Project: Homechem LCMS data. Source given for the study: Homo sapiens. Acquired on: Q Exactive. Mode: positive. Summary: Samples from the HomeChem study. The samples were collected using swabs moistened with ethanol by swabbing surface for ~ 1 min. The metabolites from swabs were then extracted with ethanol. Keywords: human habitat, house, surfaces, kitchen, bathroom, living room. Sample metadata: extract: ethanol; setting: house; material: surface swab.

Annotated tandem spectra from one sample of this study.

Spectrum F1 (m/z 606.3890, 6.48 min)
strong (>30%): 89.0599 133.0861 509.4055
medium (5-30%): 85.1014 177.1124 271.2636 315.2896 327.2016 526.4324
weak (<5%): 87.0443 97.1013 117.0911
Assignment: Likely formula C27H56O11S ([M+NH4]+, ion C27H60NO11S+). Class: Organic sulfuric acids and derivatives. Confidence 0.92.
Peaks: 509.4055 C27H57O8+ loss of H3NO3S; 327.2016 C14H31O8+; 315.2896 C19H39O3+; 271.2636 C17H35O2+; 177.1124 C8H17O4+; 133.0861 C6H13O3+; 117.0911 C6H13O2+; 89.0599 C4H9O2+; 87.0443 C4H7O2+; 85.1014 C6H13+
Chance of each structure for C27H56O11S [M+NH4]+: CCCCCCCCCCCCCOCCOCCOCCOCCOCCOCCOCCOS(=O)(=O)O 0.47; none of these 0.53

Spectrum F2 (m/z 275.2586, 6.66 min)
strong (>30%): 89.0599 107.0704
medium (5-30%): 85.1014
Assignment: Likely formula C16H34O3 ([M+H]+, ion C16H35O3+). Class: Organooxygen compounds. Confidence 0.98.
Peaks: 107.0704 C4H11O3+; 85.1014 C6H13+
Chance of each structure for C16H34O3 [M+H]+: 2-(2-dodecoxyethoxy)ethanol, CCCCCCCCCCCCOCCOCCO 0.56; none of these 0.44

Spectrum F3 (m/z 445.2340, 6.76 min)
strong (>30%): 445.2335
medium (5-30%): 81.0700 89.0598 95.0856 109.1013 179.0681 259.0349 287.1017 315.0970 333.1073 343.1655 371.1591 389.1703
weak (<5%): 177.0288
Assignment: Likely formula C20H39O7P ([M+Na]+, ion C20H39NaO7P+). Class: Organic phosphonic acids and derivatives. Confidence 0.92.
Peaks: 445.2335 C20H39NaO7P+ precursor; 389.1703 C16H31NaO7P+ loss of C4H8; 371.1591 C16H29NaO6P+ loss of C4H10O; 343.1655 C15H29NaO5P+; 333.1073 C12H23NaO7P+; 315.0970 C12H21NaO6P+; 287.1017 C11H21NaO5P+; 259.0349 C8H13NaO6P+; 179.0681 C8H12NaO3+; 177.0288 C4H11NaO4P+; 109.1013 C8H13+; 95.0856 C7H11+; 89.0598 C4H9O2+; 81.0700 C6H9+
Chance of each structure for C20H39O7P [M+Na]+: dibutyl 2-dibutoxyphosphorylbutanedioate, CCCCOC(=O)CC(C(=O)OCCCC)P(=O)(OCCCC)OCCCC 0.54; CC(C)COC(=O)CC(C(=O)OCC(C)C)P(=O)(OCC(C)C)OCC(C)C (in silico) 0.06; none of these 0.40

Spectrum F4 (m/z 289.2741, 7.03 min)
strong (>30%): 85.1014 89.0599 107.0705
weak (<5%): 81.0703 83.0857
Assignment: Likely formula C17H36O3 ([M+H]+, ion C17H37O3+). Confidence 0.98.
Peaks: 107.0705 C4H11O3+; 85.1014 C6H13+

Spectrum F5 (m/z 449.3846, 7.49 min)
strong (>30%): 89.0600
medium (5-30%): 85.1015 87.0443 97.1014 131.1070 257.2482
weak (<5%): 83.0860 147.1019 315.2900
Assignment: Likely formula C25H52O6 ([M+H]+, ion C25H53O6+). Confidence 0.91.
Peaks: 315.2900 C19H39O3+; 257.2482 C16H33O2+; 131.1070 C7H15O2+; 97.1014 C7H13+; 87.0443 C4H7O2+; 85.1015 C6H13+

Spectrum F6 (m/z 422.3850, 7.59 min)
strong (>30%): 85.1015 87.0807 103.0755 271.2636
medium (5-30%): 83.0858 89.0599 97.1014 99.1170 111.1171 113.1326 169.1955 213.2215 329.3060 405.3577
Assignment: Likely formula C23H48O5 ([M+NH4]+, ion C23H52NO5+). Class: Organooxygen compounds. Confidence 0.95.
Peaks: 405.3577 C23H49O5+ loss of NH3; 329.3060 C20H41O3+ loss of C3H11NO2; 213.2215 C14H29O+; 169.1955 C12H25+; 113.1326 C8H17+; 111.1171 C8H15+; 103.0755 C5H11O2+; 99.1170 C7H15+; 97.1014 C7H13+; 87.0807 C5H11O+; 85.1015 C6H13+; 83.0858 C6H11+
Chance of each structure for C23H48O5 [M+NH4]+: CCCCCCCCCCCCOCCOCC(C)OCC(C)OCC(C)O (in silico) 0.17; none of these 0.83

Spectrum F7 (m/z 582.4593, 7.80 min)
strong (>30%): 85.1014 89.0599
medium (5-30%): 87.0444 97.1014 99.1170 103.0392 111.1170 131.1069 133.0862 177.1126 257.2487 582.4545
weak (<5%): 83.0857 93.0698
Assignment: Likely formula C30H60O9 ([M+NH4]+, ion C30H64NO9+). Confidence 0.93.
Peaks: 582.4545 C30H64NO9+ precursor; 257.2487 C16H33O2+; 177.1126 C8H17O4+; 133.0862 C6H13O3+; 131.1069 C7H15O2+; 111.1170 C8H15+; 103.0392 C4H7O3+; 99.1170 C7H15+; 97.1014 C7H13+; 89.0599 C4H9O2+; 87.0444 C4H7O2+; 85.1014 C6H13+
Chance of each structure: C=COCCOCCOCCOCCOCCOCCOCCOCCOCCCCCCCCCCCC as [M+NH4]+ 0.11; CCCCCCCCCCCCOCCOCCOCCOCCOCCOCCOCCOCCOCCN as [M+H]+ 0.08; CCCCCCCCCCCCOCCOCCOCCOCCOCCOCCOCC1COC(C)(C)O1 as [M+NH4]+ (in silico) 0.03; none of these 0.78

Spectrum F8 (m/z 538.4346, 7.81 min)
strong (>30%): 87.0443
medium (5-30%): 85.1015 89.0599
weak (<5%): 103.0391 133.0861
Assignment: Likely formula C28H56O8 ([M+NH4]+, ion C28H60NO8+). Class: Carboxylic acids and derivatives. Confidence 0.96.
Peaks: 87.0443 C4H7O2+; 85.1015 C6H13+
Chance of each structure for C28H56O8 [M+NH4]+: CCCCCCCCCCCCCCOCCOCCOCCOCCOCCOCCOC(C)=O (in silico) 0.15; CCCCCCCCCCCCCCCCOCCOCCOCCOCCOCCOCC(=O)O 0.05; CCCCCCCCCCCCCCOCCOCCOCCOCCOCCOCCC(=O)OC (in silico) 0.04; none of these 0.76

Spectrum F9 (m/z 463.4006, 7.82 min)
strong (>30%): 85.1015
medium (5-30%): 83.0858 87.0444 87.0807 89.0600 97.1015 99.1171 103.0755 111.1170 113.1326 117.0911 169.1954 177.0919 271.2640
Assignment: Likely formula C26H54O6 ([M+H]+, ion C26H55O6+). Class: Organooxygen compounds. Confidence 0.95.
Peaks: 271.2640 C17H35O2+; 169.1954 C12H25+; 117.0911 C6H13O2+; 113.1326 C8H17+; 111.1170 C8H15+; 103.0755 C5H11O2+; 99.1171 C7H15+; 97.1015 C7H13+; 87.0807 C5H11O+; 87.0444 C4H7O2+; 85.1015 C6H13+; 83.0858 C6H11+

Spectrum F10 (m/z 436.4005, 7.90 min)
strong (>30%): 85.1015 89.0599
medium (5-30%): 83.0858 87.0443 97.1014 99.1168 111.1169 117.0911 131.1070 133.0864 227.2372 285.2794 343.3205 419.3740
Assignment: Likely formula C24H50O5 ([M+NH4]+, ion C24H54NO5+). Class: Organooxygen compounds. Confidence 0.96.
Peaks: 419.3740 C24H51O5+ loss of NH3; 343.3205 C21H43O3+ loss of C3H11NO2; 227.2372 C15H31O+; 131.1070 C7H15O2+; 117.0911 C6H13O2+; 111.1169 C8H15+; 99.1168 C7H15+; 97.1014 C7H13+; 87.0443 C4H7O2+; 85.1015 C6H13+; 83.0858 C6H11+
Chance of each structure for C24H50O5 [M+NH4]+: 2-[2-[2-(2-hexadecoxyethoxy)ethoxy]ethoxy]ethanol, CCCCCCCCCCCCCCCCOCCOCCOCCOCCO 0.43; CCCCCCCCCCCCOCC(C)OCC(C)OCC(C)OCC(C)O 0.08; CCCCCCCCCCCCCCCOCC(C)OCCOCCOCCO (in silico) 0.03; none of these 0.46

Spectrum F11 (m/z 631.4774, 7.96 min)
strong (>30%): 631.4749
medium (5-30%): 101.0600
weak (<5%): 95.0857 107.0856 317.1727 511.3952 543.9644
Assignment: Likely formula C33H68O9 ([M+Na]+, ion C33H68NaO9+). Class: Organooxygen compounds. This ion alone may not settle the call. Confidence 0.92.
Peaks: 631.4749 C33H68NaO9+ precursor; 107.0856 C8H11+; 101.0600 C5H9O2+; 95.0857 C7H11+

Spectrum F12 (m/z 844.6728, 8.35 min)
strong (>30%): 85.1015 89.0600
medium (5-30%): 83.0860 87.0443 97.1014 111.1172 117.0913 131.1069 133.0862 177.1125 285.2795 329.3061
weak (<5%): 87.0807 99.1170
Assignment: Likely formula C44H90O13 ([M+NH4]+, ion C44H94NO13+). Class: Organooxygen compounds. Confidence 0.95.
Peaks: 329.3061 C20H41O3+; 285.2795 C18H37O2+; 131.1069 C7H15O2+; 117.0913 C6H13O2+; 111.1172 C8H15+; 99.1170 C7H15+; 97.1014 C7H13+; 87.0807 C5H11O+; 87.0443 C4H7O2+; 85.1015 C6H13+; 83.0860 C6H11+
Chance of each structure for C44H90O13 [M+NH4]+: CCCCCCCCCCCCCCOCC(C)OCC(C)OCC(C)OCC(C)OCC(C)OCC(C)OCCOCCOCCOCCOCCOCCO 0.11; none of these 0.89

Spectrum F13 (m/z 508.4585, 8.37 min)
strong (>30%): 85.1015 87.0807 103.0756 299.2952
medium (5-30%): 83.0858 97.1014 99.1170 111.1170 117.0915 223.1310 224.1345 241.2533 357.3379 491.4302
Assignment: Likely formula C28H58O6 ([M+NH4]+, ion C28H62NO6+). Class: Organooxygen compounds. Confidence 0.94.
Peaks: 491.4302 C28H59O6+ loss of NH3; 241.2533 C16H33O+; 117.0915 C6H13O2+; 111.1170 C8H15+; 103.0756 C5H11O2+; 99.1170 C7H15+; 97.1014 C7H13+; 87.0807 C5H11O+; 85.1015 C6H13+; 83.0858 C6H11+

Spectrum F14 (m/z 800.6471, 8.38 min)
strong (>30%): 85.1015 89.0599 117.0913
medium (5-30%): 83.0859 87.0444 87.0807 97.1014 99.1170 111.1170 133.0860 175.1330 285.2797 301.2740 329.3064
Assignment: Likely formula C42H86O12 ([M+NH4]+, ion C42H90NO12+). Confidence 0.94.
Peaks: 329.3064 C20H41O3+; 301.2740 C18H37O3+; 285.2797 C18H37O2+; 175.1330 C9H19O3+; 117.0913 C6H13O2+; 111.1170 C8H15+; 99.1170 C7H15+; 97.1014 C7H13+; 87.0807 C5H11O+; 87.0444 C4H7O2+; 85.1015 C6H13+; 83.0859 C6H11+
Chance of each structure for C42H86O12 [M+NH4]+: CCCCCCCCCCCCCCOCC(C)OCC(C)OCC(C)OCC(C)OCC(C)OCC(C)OCCOCCOCCOCCOCCO 0.25; none of these 0.75

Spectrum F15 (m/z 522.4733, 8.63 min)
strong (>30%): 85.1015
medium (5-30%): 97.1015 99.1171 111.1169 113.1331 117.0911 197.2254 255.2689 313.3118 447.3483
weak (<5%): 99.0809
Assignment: Likely formula C29H60O6 ([M+NH4]+, ion C29H64NO6+). Class: Organooxygen compounds. Confidence 0.94.
Peaks: 255.2689 C17H35O+; 117.0911 C6H13O2+; 113.1331 C8H17+; 111.1169 C8H15+; 99.1171 C7H15+; 99.0809 C6H11O+; 97.1015 C7H13+; 85.1015 C6H13+
Chance of each structure for C29H60O6 [M+NH4]+: CCCCCCCCCCCCCCOCC(C)OCC(C)OCC(C)OCC(C)OCC(C)O (in silico) 0.21; none of these 0.79
